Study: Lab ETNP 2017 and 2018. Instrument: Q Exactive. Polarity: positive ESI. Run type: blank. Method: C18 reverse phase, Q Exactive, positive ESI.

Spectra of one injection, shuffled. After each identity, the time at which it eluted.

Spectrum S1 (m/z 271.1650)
{"data": [[226.1437,999,"C12H20NO3+ loss of CH3NO"],[198.1488,773,"C11H20NO2+ loss of C2H3NO2"],[98.0964,383,"C6H12N+"],[116.1068,160,"C6H14NO+"],[81.0700,110,"C6H9+"],[99.0803,97,"C6H11O+"],[114.0914,87,"C6H12NO+"],[271.1654,60,"C13H23N2O4+ (precursor)"],[80.9480,45],[208.1328,37],[164.1439,34],[85.0649,30],[128.0706,30],[111.0435,26]]}
Spectrum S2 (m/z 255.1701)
{"data": [[128.1069,999,"C7H14NO+"],[83.0856,575,"C6H11+"],[255.1700,295,"C13H23N2O3+ (precursor)"],[227.1759,111,"C12H23N2O2+ loss of CO"],[100.1120,50,"C6H14N+"],[145.1337,21]]}
Spectrum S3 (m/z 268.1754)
{"data": [[89.0597,999,"C4H9O2+"],[87.0441,965,"C4H7O2+"],[131.0703,803,"C6H11O3+"],[175.0964,433,"C8H15O4+ loss of C3H11NO2"],[133.0858,379,"C6H13O3+"],[268.1748,283,"C11H26NO6+ (precursor)"],[251.1488,280,"C11H23O6+ loss of NH3"],[177.1119,244,"C8H17O4+ loss of C3H9NO2"],[103.0754,186,"C5H11O2+"],[165.1122,110,"C7H17O4+"],[239.1492,103,"C10H23O6+ loss of CH3N"],[163.0964,66,"C7H15O4+"],[106.0651,55],[193.1063,24]]}
Spectrum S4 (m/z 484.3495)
{"data": [[114.0913,999,"C6H12NO+"],[210.1487,820,"C12H20NO2+"],[484.3492,805,"C24H46N5O5+ (precursor)"],[467.3203,379],[182.1538,219,"C11H20NO+"],[241.1549,195,"C12H21N2O3+"],[337.2113,191,"C18H29N2O4+"],[128.0706,173,"C6H10NO2+"],[354.2393,154,"C18H32N3O4+"],[227.1759,75,"C12H23N2O2+"],[100.1121,73,"C6H14N+"],[209.1649,68,"C12H21N2O+"],[244.2014,64,"C12H26N3O2+"],[224.1286,62,"C12H18NO3+"],[466.3402,59,"C24H44N5O4+ loss of H2O"],[206.1179,54,"C12H16NO2+"],[357.2869,51,"C18H37N4O3+"],[340.2595,48,"C18H34N3O3+"],[96.0809,47,"C6H10N+"],[336.2265,38],[111.0446,36],[254.0027,34],[362.1443,34],[113.0123,32]]}
Spectrum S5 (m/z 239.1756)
{"data": [[112.1120,999,"C7H14N+"],[100.1120,261,"C6H14N+"],[239.1752,205,"C13H23N2O2+ (precursor)"],[221.1648,84,"C13H21N2O+ loss of H2O"],[210.1487,30]]}
Spectrum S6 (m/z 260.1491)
{"data": [[210.1123,999,"C11H16NO3+ loss of CH6O2"],[96.0807,789,"C6H10N+"],[228.1229,701,"C11H18NO4+ loss of CH4O"],[242.1385,686,"C12H20NO4+ loss of H2O"],[114.0549,672,"C5H8NO2+"],[114.0913,593,"C6H12NO+"],[182.1174,347,"C10H16NO2+ loss of C2H6O3"],[129.0909,313,"C7H13O2+"],[260.1491,234,"C12H22NO5+ (precursor)"],[214.1432,225,"C11H20NO3+ loss of CH2O2"],[97.0649,216,"C6H9O+"],[192.1019,173,"C11H14NO2+ loss of CH8O3"],[86.0601,156,"C4H8NO+"],[146.1176,121,"C7H16NO2+"],[126.0547,110,"C6H8NO2+"],[98.0600,40],[79.0544,39],[168.1018,26],[87.0441,24],[87.0808,22]]}
Spectrum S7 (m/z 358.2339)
{"data": [[196.1330,999,"C11H18NO2+"],[323.1961,583,"C17H27N2O4+ loss of H2O + NH3"],[114.0549,420,"C5H8NO2+"],[210.1489,284,"C12H20NO2+"],[341.2067,174,"C17H29N2O5+ loss of NH3"],[100.1119,162,"C6H14N+"],[340.2228,153,"C17H30N3O4+ loss of H2O"],[182.1541,125,"C11H20NO+"],[358.2322,121,"C17H32N3O5+ (precursor)"],[213.1592,117,"C11H21N2O2+"],[231.1702,95,"C11H23N2O3+"],[168.1377,75,"C10H18NO+"],[86.0600,72,"C4H8NO+"],[214.1436,69,"C11H20NO3+"],[128.0706,64,"C6H10NO2+"],[111.0441,60,"C6H7O2+"],[100.0756,56,"C5H10NO+"],[126.0546,53,"C6H8NO2+"],[227.1760,41,"C12H23N2O2+"],[98.0600,41,"C5H8NO+"],[228.1593,33],[244.2019,33],[295.1999,30],[83.0858,29]]}
Spectrum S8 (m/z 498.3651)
{"data": [[498.3644,999,"C25H48N5O5+ (precursor)"],[100.1120,412,"C6H14N+"],[210.1488,328,"C12H20NO2+"],[209.1648,201,"C12H21N2O+"],[182.1534,86,"C11H20NO+"],[453.3418,79,"C24H45N4O4+ loss of CH3NO"],[470.3696,75,"C24H48N5O4+ loss of CO"],[227.1759,63,"C12H23N2O2+"],[480.3553,47,"C25H46N5O4+ loss of H2O"],[128.0704,42,"C6H10NO2+"],[255.1701,37,"C13H23N2O3+"],[435.3325,34,"C24H43N4O3+ loss of CH5NO2"],[452.3589,33,"C24H46N5O3+ loss of CH2O2"],[272.1963,33,"C13H26N3O3+"],[337.2113,32,"C18H29N2O4+"],[326.2799,30,"C18H36N3O2+"],[336.2282,28,"C18H30N3O3+"],[354.2390,27,"C18H32N3O4+"],[111.0437,26,"C6H7O2+"],[343.3056,25,"C18H39N4O2+"],[83.0858,24,"C6H11+"],[228.1600,13],[226.1915,13],[140.0707,13],[481.3332,11],[100.0758,11],[117.1389,11],[244.2010,10]]}
Spectrum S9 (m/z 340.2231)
{"data": [[196.1330,999,"C11H18NO2+"],[323.1961,840,"C17H27N2O4+ loss of NH3"],[114.0548,537,"C5H8NO2+"],[340.2224,239,"C17H30N3O4+ (precursor)"],[213.1589,183,"C11H21N2O2+"],[295.1994,147],[126.0547,88,"C6H8NO2+"],[100.0756,44,"C5H10NO+"],[86.0599,41,"C4H8NO+"],[128.0705,39],[111.0440,26],[114.0914,21]]}
Spectrum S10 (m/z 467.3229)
{"data": [[449.3118,999,"C24H41N4O4+ loss of H2O"],[210.1488,519,"C12H20NO2+"],[354.2386,466,"C18H32N3O4+"],[96.0807,426,"C6H10N+"],[467.3218,218,"C24H43N4O5+ (precursor)"],[337.2117,201,"C18H29N2O4+"],[97.0647,199,"C6H9O+"],[227.1751,129,"C12H23N2O2+"],[100.1122,119,"C6H14N+"],[209.1648,116,"C12H21N2O+"],[182.1538,104,"C11H20NO+"],[336.2284,104,"C18H30N3O3+"],[128.0705,95,"C6H10NO2+"],[228.1603,27],[224.1278,22]]}
Spectrum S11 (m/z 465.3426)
{"data": [[465.3435,999,"C25H45N4O4+ (precursor)"],[112.1120,600,"C7H14N+"],[210.1489,251,"C12H20NO2+"],[447.3326,163,"C25H43N4O3+ loss of H2O"],[100.1120,128,"C6H14N+"],[238.1912,113,"C13H24N3O+"],[209.1649,96,"C12H21N2O+"],[338.2802,92,"C19H36N3O2+"],[182.1540,86,"C11H20NO+"],[221.1649,43,"C13H21N2O+"],[128.0706,39,"C6H10NO2+"],[98.0964,37,"C6H12N+"],[239.1756,36,"C13H23N2O2+"],[336.2280,28,"C18H30N3O3+"],[227.1760,24],[337.2123,23],[228.1596,23],[111.0441,23],[140.0707,22],[348.2301,20],[83.0855,14],[222.1490,13]]}
Spectrum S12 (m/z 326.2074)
{"data": [[309.1802,999,"C16H25N2O4+ loss of NH3"],[182.1175,851,"C10H16NO2+"],[100.0393,593,"C4H6NO2+"],[281.1851,280,"C15H25N2O3+ loss of CH3NO"],[199.1441,257,"C10H19N2O2+"],[83.0855,213,"C6H11+"],[326.2076,159,"C16H28N3O4+ (precursor)"],[100.0755,61,"C5H10NO+"],[128.0703,55,"C6H10NO2+"],[111.0444,44,"C6H7O2+"],[265.1909,21]]}
Spectrum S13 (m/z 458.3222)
{"data": [[210.1487,999,"C12H20NO2+"],[458.3234,903,"C23H44N3O6+ (precursor)"],[440.3113,652,"C23H42N3O5+ loss of H2O"],[196.1325,421,"C11H18NO2+"],[214.1432,390,"C11H20NO3+"],[86.0965,308,"C5H12N+"],[422.2999,258,"C23H40N3O4+ loss of 2 H2O"],[182.1531,252,"C11H20NO+"],[337.2099,250],[228.1586,246,"C12H22NO3+"],[100.1121,227,"C6H14N+"],[355.2227,215,"C18H31N2O5+"],[168.1384,193,"C10H18NO+"],[245.1857,182,"C12H25N2O3+"],[128.0705,155,"C6H10NO2+"],[209.1644,78,"C12H21N2O+"],[111.0438,74,"C6H7O2+"],[336.2273,57],[330.2750,57,"C17H36N3O3+"],[313.2482,55,"C17H33N2O3+"],[227.1762,53,"C12H23N2O2+"],[87.0804,52,"C5H11O+"],[140.0705,47,"C7H10NO2+"],[290.1941,37],[131.0492,33],[114.0916,32],[77.0093,28]]}
Spectrum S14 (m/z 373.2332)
{"data": [[114.0912,999,"C6H12NO+"],[210.1487,431,"C12H20NO2+"],[373.2332,188,"C18H33N2O6+ (precursor)"],[337.2116,158,"C18H29N2O4+ loss of 2 H2O"],[182.1538,153,"C11H20NO+"],[242.1384,140,"C12H20NO4+"],[228.1592,107,"C12H22NO3+"],[355.2225,106,"C18H31N2O5+ loss of H2O"],[100.1119,75,"C6H14N+"],[128.0706,58,"C6H10NO2+"],[111.0439,49,"C6H7O2+"],[224.1278,37],[96.0807,32],[214.1435,30],[140.0706,28],[206.1175,25],[227.1752,25],[245.1861,24]]}
Spectrum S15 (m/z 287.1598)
{"data": [[242.1385,999,"C12H20NO4+ loss of CH3NO"],[214.1436,608,"C11H20NO3+ loss of C2H3NO2"],[196.1330,366,"C11H18NO2+ loss of C2H5NO3"],[128.0705,154,"C6H10NO2+"],[86.0964,109,"C5H12N+"],[111.0440,108,"C6H7O2+"],[140.0705,103,"C7H10NO2+"],[168.1382,95,"C10H18NO+"],[112.0756,81,"C6H10NO+"],[132.1017,61,"C6H14NO2+"],[100.0757,60,"C5H10NO+"],[287.1605,52,"C13H23N2O5+ (precursor)"],[114.0912,24],[224.1275,21]]}
Spectrum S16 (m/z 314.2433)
{"data": [[170.1538,999,"C10H20NO+"],[297.2166,691,"C16H29N2O3+ loss of NH3"],[100.1120,680,"C6H14N+"],[210.1488,494,"C12H20NO2+"],[314.2433,369,"C16H32N3O3+ (precursor)"],[228.1592,321,"C12H22NO3+ loss of C4H10N2"],[187.1805,221,"C10H23N2O+"],[100.0755,137,"C5H10NO+"],[227.1756,133,"C12H23N2O2+ loss of C4H9NO"],[128.0708,79,"C6H10NO2+"],[182.1536,72,"C11H20NO+"],[83.0857,54,"C6H11+"],[111.0441,46,"C6H7O2+"],[296.2343,43,"C16H30N3O2+ loss of H2O"],[88.0758,37],[209.1645,34],[80.9479,20]]}
Spectrum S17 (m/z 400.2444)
{"data": [[210.1487,999,"C12H20NO2+"],[337.2116,276,"C18H29N2O4+ loss of CH5NO2"],[182.1538,247,"C11H20NO+"],[100.1120,158,"C6H14N+"],[128.0705,134,"C6H10NO2+"],[228.1594,128,"C12H22NO3+"],[354.2384,118,"C18H32N3O4+ loss of CH2O2"],[382.2331,115,"C19H32N3O5+ loss of H2O"],[255.1699,85,"C13H23N2O3+"],[111.0440,70,"C6H7O2+"],[400.2438,68,"C19H34N3O6+ (precursor)"],[355.2231,65,"C18H31N2O5+ loss of CH3NO"],[227.1752,56,"C12H23N2O2+"],[140.0703,49,"C7H10NO2+"],[100.0755,38],[209.1652,32],[83.0856,28],[245.1861,28],[87.0440,27],[192.1381,25],[112.0758,22]]}
Spectrum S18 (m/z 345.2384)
{"data": [[114.0913,999,"C6H12NO+"],[214.1436,493,"C11H20NO3+"],[345.2383,433,"C17H33N2O5+ (precursor)"],[86.0965,284,"C5H12N+"],[196.1330,242,"C11H18NO2+"],[327.2274,148,"C17H31N2O4+ loss of H2O"],[242.1385,117,"C12H20NO4+"],[168.1383,102,"C10H18NO+"],[128.0706,61,"C6H10NO2+"],[195.1491,60,"C11H19N2O+"],[186.1486,56,"C10H20NO2+"],[111.0440,42,"C6H7O2+"],[87.0805,38],[224.1282,37],[140.0704,33],[132.1016,32],[309.2176,31],[104.1071,28],[98.0964,24],[100.0757,24],[96.0806,24],[115.0751,21]]}

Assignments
S1 (271.1650): Formula C13H22N2O4 ([M+H]+), rings plus double bonds: 4. No structure assigned. It comes off at 3.86 min.
S2 (255.1701): Ion formula C13H23N2O3+; adduct and structure open. It comes off at 4.59 min.
S3 (268.1754): Likely formula C11H22O6 ([M+NH4]+, ion C11H26NO6+). It comes off at 3.53 min.
Chance of each structure for C11H22O6 [M+NH4]+: 22% COCCOCCOCCOCCOCC=O; 14% methyl 3-[2-[2-(2-methoxyethoxy)ethoxy]ethoxy]propanoate, COCCOCCOCCOCCC(=O)OC; 64% other
S4 (484.3495): Likely formula C24H45N5O5 ([M+H]+, ion C24H46N5O5+). It comes off at 3.98 min.
S5 (239.1756): Likely formula C13H22N2O2 ([M+H]+, ion C13H23N2O2+). It comes off at 4.32 min.
S6 (260.1491): Likely formula C12H21NO5 ([M+H]+, ion C12H22NO5+). Likely class: Fatty Acyls. It comes off at 4.53 min.
Chance of each structure for C12H21NO5 [M+H]+: 15% COC(=O)CCCCCNC(=O)CCCC(=O)O (in silico); 5% 6-(5-carboxypentylamino)-6-oxohexanoic acid, O=C(O)CCCCCNC(=O)CCCCC(=O)O; 80% other
S7 (358.2339): Likely formula C17H31N3O5 ([M+H]+, ion C17H32N3O5+). It comes off at 3.62 min.
S8 (498.3651): Likely formula C25H47N5O5 ([M+H]+, ion C25H48N5O5+). It comes off at 3.98 min.
S9 (340.2231): Tentative composition C17H30N3O4+. It comes off at 4.71 min.
S10 (467.3229): Likely formula C24H42N4O5 ([M+H]+, ion C24H43N4O5+). Likely class: Lactams. It comes off at 4.09 min.
S11 (465.3426): Ion formula C25H45N4O4+; adduct and structure open. It comes off at 4.70 min.
S12 (326.2074): Ion formula C16H28N3O4+; adduct and structure open. It comes off at 4.06 min.
S13 (458.3222): Likely formula C23H43N3O6 ([M+H]+, ion C23H44N3O6+). It comes off at 4.59 min.
S14 (373.2332): Likely formula C18H32N2O6 ([M+H]+, ion C18H33N2O6+). Likely class: Carboxylic acids and derivatives. It comes off at 4.48 min.
Chance of each structure for C18H32N2O6 [M+H]+: 18% O=C(O)CCCCCNC(=O)CCCCC(=O)NCCCCCC(=O)O; 15% O=C(O)CCCCCNC(=O)CCCCCNC(=O)CCCCC(=O)O (in silico); 67% other
S15 (287.1598): Likely formula C13H22N2O5 ([M+H]+, ion C13H23N2O5+). Likely class: Carboxylic acids and derivatives. It comes off at 4.47 min.
S16 (314.2433): Likely formula C16H31N3O3 ([M+H]+, ion C16H32N3O3+). Likely class: Fatty Acyls. It comes off at 4.34 min.
S17 (400.2444): Likely formula C19H33N3O6 ([M+H]+, ion C19H34N3O6+). It comes off at 4.56 min.
S18 (345.2384): Likely formula C17H32N2O5 ([M+H]+, ion C17H33N2O5+). Likely class: Fatty Acyls. It comes off at 4.04 min.
